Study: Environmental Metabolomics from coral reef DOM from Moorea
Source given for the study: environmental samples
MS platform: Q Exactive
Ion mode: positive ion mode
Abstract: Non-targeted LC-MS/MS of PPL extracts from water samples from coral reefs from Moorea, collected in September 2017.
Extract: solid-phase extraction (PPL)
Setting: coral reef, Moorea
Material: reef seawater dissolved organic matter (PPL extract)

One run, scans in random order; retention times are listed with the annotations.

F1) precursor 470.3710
STRONG (33-100%):
470.3706 [C24H48N5O4+ (precursor)]
MEDIUM (8-33%):
100.1122 [C6H14N+],209.1657 [C12H21N2O+],210.1492 [C12H20NO2+],453.3431 [C24H45N4O4+ loss of NH3]
WEAK (0-8%):
99.0441 [C5H7O2+],111.0443 [C6H7O2+],128.0709 [C6H10NO2+],182.1539 [C11H20NO+],226.1921 [C12H24N3O+],227.1756 [C12H23N2O2+],244.2026 [C12H26N3O2+],326.2806 [C18H36N3O2+],336.2280,337.2124,343.3071 [C18H39N4O2+],435.1273,435.3317
Annotation: C24H48N5O4+; most likely C24H47N5O4 as [M+H]+. No structure assigned. (p = 0.98). Retention time: 209 s.

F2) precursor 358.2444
STRONG (33-100%):
89.0599 [C4H9O2+],133.0861
MEDIUM (8-33%):
177.1124 [C8H17O4+],237.1461,239.1491 [C10H23O6+],341.2176 [C15H33O8+ loss of NH3]
WEAK (0-8%):
87.0443 [C4H7O2+],103.0755 [C5H11O2+],147.1016 [C7H15O3+],195.1229 [C8H19O5+],323.1130,358.2413 [C15H36NO8+ (precursor)]
Annotation: C15H36NO8+; most likely C15H32O8 as [M+NH4]+. No structure assigned. (p = 0.95). Retention time: 224 s.
Ranked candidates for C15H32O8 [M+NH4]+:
- 0.08 COCCOCCOCCOCCOCCOCCOCCO
- 0.05 OCCCOCCOCCOCCOCCOCCOCCO
- 0.87 not listed

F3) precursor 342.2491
STRONG (33-100%):
75.0444 [C3H7O2+],115.0755 [C6H11O2+],133.0861,173.1175 [C9H17O3+],191.1279,325.2220 [C15H33O7+ loss of NH3]
MEDIUM (8-33%):
89.0599 [C4H9O2+],97.0650 [C6H9O+],99.0805 [C6H11O+],113.0598 [C6H9O2+],117.0547 [C5H9O3+],117.0911 [C6H13O2+],131.0703 [C6H11O3+],209.1388 [C9H21O5+],249.1699 [C12H25O5+ loss of C3H11NO2],267.1802 [C12H27O6+ loss of C3H9NO]
WEAK (0-8%):
91.0391 [C3H7O3+],307.1176
Annotation: C15H36NO7+; most likely C15H32O7 as [M+NH4]+. No structure assigned. (p = 0.99). Retention time: 261 s.
Ranked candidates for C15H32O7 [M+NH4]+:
- 0.12 CC(O)COCC(COCC(C)OCC(C)O)OCC(C)O
- 0.88 not listed

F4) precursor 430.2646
STRONG (33-100%):
89.0599 [C4H9O2+],127.0755 [C7H11O2+]
MEDIUM (8-33%):
103.0755 [C5H11O2+],133.0861,157.0862 [C8H13O3+],195.1230 [C8H19O5+],239.1492 [C10H23O6+],395.2279 [C18H35O9+ loss of H2O + NH3]
WEAK (0-8%):
87.0443,117.0548 [C5H9O3+],129.0910,175.0968,177.1125 [C8H17O4+],201.1122 [C10H17O4+],219.1231 [C10H19O5+],351.2021 [C16H31O8+ loss of C2H9NO2],413.2386
Annotation: C18H40NO10+; most likely C18H36O10 as [M+NH4]+. No structure assigned. (p = 0.96). Retention time: 265 s.

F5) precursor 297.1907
STRONG (33-100%):
89.0599 [C4H9O2+],103.0755 [C5H11O2+],297.1873
MEDIUM (8-33%):
133.0861,147.1017 [C7H15O3+],173.0965,232.9287,280.1192
WEAK (0-8%):
95.0493 [C6H7O+],109.0652 [C7H9O+],119.0857 [C9H11+],135.0807 [C9H11O+],136.0760,145.1014 [C11H13+],149.0966 [C10H13O+],191.1067,256.1168,261.1136
Annotation: C13H29O7+; most likely C13H28O7 as [M+H]+. No structure assigned. (p = 0.97). Retention time: 222 s.
Ranked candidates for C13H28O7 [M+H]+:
- 0.46 hexaethylene glycol monomethyl ether, COCCOCCOCCOCCOCCOCCO
- 0.54 not listed

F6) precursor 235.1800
STRONG (33-100%):
86.0966 [C5H12N+]
MEDIUM (8-33%):
111.0442,235.1820 [C14H23N2O+ (precursor)]
WEAK (0-8%):
115.0755,129.0548,143.0704,161.0812,203.1184,217.1073
Annotation: C14H23N2O+; most likely C14H22N2O as [M+H]+. No structure assigned. Likely class: Benzene and substituted derivatives. (p = 0.95). Retention time: 228 s.

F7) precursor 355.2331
STRONG (33-100%):
89.0598 [C4H9O2+],99.0805 [C6H11O+],133.0860,143.1068 [C8H15O2+]
MEDIUM (8-33%):
81.0701 [C6H9+],87.0442 [C4H7O2+],177.1123 [C8H17O4+],195.1228 [C8H19O5+],355.2336 [C16H35O8+ (precursor)]
WEAK (0-8%):
83.0857 [C6H11+],107.0703,131.1068 [C7H15O2+],151.0966,161.1174 [C8H17O3+],337.2216
Annotation: C16H35O8+; most likely C16H34O8 as [M+H]+. No structure assigned. (p = 0.97). Retention time: 263 s.
Ranked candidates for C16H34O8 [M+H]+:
- 0.15 CCC(CO)(COCCOCCO)COCCOCCOCCO (in silico)
- 0.85 not listed

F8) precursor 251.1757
STRONG (33-100%):
233.1653 [C14H21N2O+ loss of H2O],251.1757 [C14H23N2O2+ (precursor)]
MEDIUM (8-33%):
205.1704 [C13H21N2+ loss of CH2O2]
WEAK (0-8%):
117.0547,127.0755,163.1233,164.1313
Annotation: C14H23N2O2+; most likely C14H22N2O2 as [M+H]+. No structure assigned. (p = 0.98). Retention time: 241 s.

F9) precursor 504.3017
STRONG (33-100%):
99.0442 [C5H7O2+]
MEDIUM (8-33%):
89.0598 [C4H9O2+],117.0548 [C5H9O3+],133.0863
WEAK (0-8%):
87.0442,161.0813 [C7H13O4+],239.1491,472.2178
Annotation: C21H46NO12+; most likely C21H42O12 as [M+NH4]+. No structure assigned. Likely class: Carboxylic acids and derivatives. (p = 0.94). Retention time: 262 s.
Ranked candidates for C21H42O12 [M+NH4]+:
- 0.26 O=C(O)CCOCCOCCOCCOCCOCCOCCOCCOCCOCCO
- 0.07 O=C(CCOCCOCCOCCOCCOCCOCCOCCOCCO)OCCO (in silico)
- 0.67 not listed

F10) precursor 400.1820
STRONG (33-100%):
85.0287 [C4H5O2+],87.0443 [C4H7O2+],173.0447 [C7H9O5+]
MEDIUM (8-33%):
83.0494 [C5H7O+],99.0442 [C5H7O2+],103.0392 [C4H7O3+],111.0442 [C6H7O2+],113.0235 [C5H5O3+],117.0547 [C5H9O3+],127.0391 [C6H7O3+],141.0187 [C6H5O4+],145.0498 [C6H9O4+],155.0344 [C7H7O4+],187.0604 [C8H11O5+],205.0704 [C8H13O6+]
WEAK (0-8%):
99.0078 [C4H3O3+],129.0549 [C6H9O3+],143.0708 [C7H11O3+]
Annotation: C15H30NO11+; most likely C15H26O11 as [M+NH4]+. No structure assigned. Likely class: Organooxygen compounds. (p = 1.00). Retention time: 194 s.

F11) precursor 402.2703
STRONG (33-100%):
89.0599 [C4H9O2+],133.0862
MEDIUM (8-33%):
87.0442 [C4H7O2+],177.1126 [C8H17O4+],349.1298,385.2440 [C17H37O9+ loss of NH3]
WEAK (0-8%):
103.0756 [C5H11O2+],131.0705 [C6H11O3+],147.1019 [C7H15O3+],275.1284,283.1753 [C12H27O7+],303.1243,321.0972,321.1344,327.2010 [C14H31O8+ loss of C3H9NO],339.1461,367.1023,367.1401
Annotation: C17H40NO9+; most likely C17H36O9 as [M+NH4]+. No structure assigned. (p = 0.99). Retention time: 239 s.

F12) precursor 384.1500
STRONG (33-100%):
169.0498 [C8H9O4+]
MEDIUM (8-33%):
83.0493 [C5H7O+],85.0285 [C4H5O2+],99.0441 [C5H7O2+],111.0441 [C6H7O2+],115.0390 [C5H7O3+],127.0391 [C6H7O3+],155.0342 [C7H7O4+],171.0656 [C8H11O4+],183.0657 [C9H11O4+],187.0605 [C8H11O5+],211.0606 [C10H11O5+],239.0554 [C11H11O6+],241.0712 [C11H13O6+],271.0813 [C12H15O7+],317.0876 [C13H17O9+ loss of CH9NO2]
WEAK (0-8%):
143.0343 [C6H7O4+],157.0500 [C7H9O4+]
Annotation: C14H26NO11+; most likely C14H22O11 as [M+NH4]+. No structure assigned. (p = 0.98). Retention time: 205 s.

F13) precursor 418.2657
STRONG (33-100%):
89.0599 [C4H9O2+],133.0860
MEDIUM (8-33%):
87.0443 [C4H7O2+],101.0598 [C5H9O2+],145.0861 [C7H13O3+],177.1125 [C8H17O4+],195.1229 [C8H19O5+],401.2391 [C17H37O10+ loss of NH3]
WEAK (0-8%):
151.0964,163.0971 [C7H15O4+],189.1126,207.1236 [C9H19O5+],239.1488 [C10H23O6+],365.1235
Annotation: C17H40NO10+; most likely C17H36O10 as [M+NH4]+. No structure assigned. Likely class: Glycerolipids. (p = 1.00). Retention time: 200 s.
Ranked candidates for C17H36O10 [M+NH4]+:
- 0.08 OCCOCCOCCOCCOCCOCC(O)COCCOCCO (in silico)
- 0.07 OCCOCCOCCOCCOCC(O)COCCOCCOCCO (in silico)
- 0.85 not listed

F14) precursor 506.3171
STRONG (33-100%):
89.0599 [C4H9O2+],133.0862
MEDIUM (8-33%):
87.0442 [C4H7O2+],101.0599 [C5H9O2+],145.0860 [C7H13O3+],177.1122 [C8H17O4+],489.2910 [C21H45O12+ loss of NH3]
WEAK (0-8%):
99.0439,221.1390,447.3468
Annotation: C21H48NO12+; most likely C21H44O12 as [M+NH4]+. No structure assigned. (p = 0.98). Retention time: 232 s.
Ranked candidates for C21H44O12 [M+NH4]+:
- 0.06 OCCOCCOCCOCCOCCOCC(O)COCCOCCOCCOCCO (in silico)
- 0.06 OCCOCCOCCOCCOCCOCCOCC(O)COCCOCCOCCO (in silico)
- 0.88 not listed

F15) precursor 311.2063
STRONG (33-100%):
81.0701 [C6H9+],89.0598 [C4H9O2+],99.0805 [C6H11O+],133.0860,143.1068 [C8H15O2+]
MEDIUM (8-33%):
87.0442 [C4H7O2+],107.0704 [C4H11O3+],151.0967 [C6H15O4+],187.1330,293.1958 [C14H29O6+ loss of H2O],311.2062 [C14H31O7+ (precursor)]
WEAK (0-8%):
79.0545,83.0857 [C6H11+],131.1068 [C7H15O2+],161.1174 [C8H17O3+],205.1435 [C10H21O4+],231.1594,249.1699
Annotation: C14H31O7+; most likely C14H30O7 as [M+H]+. No structure assigned. (p = 0.97). Retention time: 247 s.

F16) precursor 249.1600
STRONG (33-100%):
231.1495 [C14H19N2O+ loss of H2O],249.1600 [C14H21N2O2+ (precursor)]
WEAK (0-8%):
149.0599 [C9H9O2+],188.1309,203.1548 [C13H19N2+ loss of CH2O2],204.1385 [C13H18NO+ loss of CH3NO],205.0913,216.1260,227.1037,232.1335 [C14H18NO2+ loss of NH3]
Annotation: Ion formula C14H21N2O2+; adduct and structure open. (p = 0.97). Retention time: 242 s.

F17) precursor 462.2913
STRONG (33-100%):
89.0599 [C4H9O2+],133.0861
MEDIUM (8-33%):
87.0443 [C4H7O2+],101.0598,145.0861,177.1123 [C8H17O4+],195.1231,445.2649 [C19H41O11+ loss of NH3]
WEAK (0-8%):
99.0443,163.0969 [C7H15O4+],189.1126,239.1494,447.3473
Annotation: Level 3: related to the [M+NH4]+ ion of undecaethylene glycol, OCCOCCOCCOCCOCCOCCOCCOCCOCCOCCOCCO, with -C3H6O (-58.0419 Da). (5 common, 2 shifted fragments) That gives C19H40O11 ([M+NH4]+). The link is tentative. Retention time: 214 s.

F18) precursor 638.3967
STRONG (33-100%):
89.0598 [C4H9O2+],133.0860
MEDIUM (8-33%):
87.0443 [C4H7O2+],101.0599 [C5H9O2+],177.1126 [C8H17O4+],621.3682
WEAK (0-8%):
83.0492 [C5H7O+],131.0702 [C6H11O3+],145.0861 [C7H13O3+],221.1379,447.3470,557.1996
Annotation: C27H60NO15+; most likely C27H56O15 as [M+NH4]+. No structure assigned. Likely class: Glycerolipids. (p = 0.94). Retention time: 263 s.
Ranked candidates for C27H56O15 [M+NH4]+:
- 0.11 OCCOCCOCCOCCOCCOCCOCCOCCOCCOCCOCCOCOCCOCCO
- 0.10 OCCOCCOCCOCCOCCOCCOCC(O)COCCOCCOCCOCCOCCOCCO (in silico)
- 0.79 not listed

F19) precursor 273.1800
STRONG (33-100%):
96.0809 [C6H10N+],97.0650 [C6H9O+],114.0915 [C6H12NO+],129.0910 [C7H13O2+],206.1177 [C12H16NO2+ loss of CH9NO2],224.1283 [C12H18NO3+ loss of CH7NO],228.1598 [C12H22NO3+ loss of CH3NO],256.1545 [C13H22NO4+ loss of NH3]
MEDIUM (8-33%):
81.0702 [C6H9+],95.0496 [C6H7O+],109.0652 [C7H9O+],111.0442 [C6H7O2+],111.0805 [C7H11O+],128.0707 [C6H10NO2+],146.1176 [C7H16NO2+],167.0704,178.1230 [C11H16NO+ loss of C2H9NO3],237.1494
Annotation: C13H25N2O4+; most likely C13H24N2O4 as [M+H]+. No structure assigned. Likely class: Fatty Acyls. (p = 0.93). Retention time: 251 s.
Ranked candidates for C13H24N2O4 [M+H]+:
- 0.19 COC(=O)CCCCCNC(=O)CCCCC(N)=O (in silico)
- 0.81 not listed

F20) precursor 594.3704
STRONG (33-100%):
89.0599 [C4H9O2+],133.0861
MEDIUM (8-33%):
87.0443 [C4H7O2+],101.0600 [C5H9O2+],145.0862 [C7H13O3+],177.1124 [C8H17O4+],577.3438 [C25H53O14+ loss of NH3]
WEAK (0-8%):
99.0439,131.0708,189.1123,239.1490 [C10H23O6+],283.1759 [C12H27O7+],327.2028,447.3454
Annotation: C25H56NO14+; most likely C25H52O14 as [M+NH4]+. No structure assigned. Likely class: Glycerolipids. (p = 0.97). Retention time: 251 s.
Ranked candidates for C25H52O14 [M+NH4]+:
- 0.07 OCCOCCOCCOCCOCCOCCOCC(O)COCCOCCOCCOCCOCCO (in silico)
- 0.05 OCCOCCOCCOCCOCCOCCOCCOCCOCCOCCOCCOCC(O)CO (in silico)
- 0.04 COC(O)COCCOCCOCCOCCOCCOCCOCCOCCOCCOCCOCCO
- 0.03 OCCOCCOCCOCCOCCOCCOCCOCC(O)COCCOCCOCCOCCO (in silico)
- 0.81 not listed
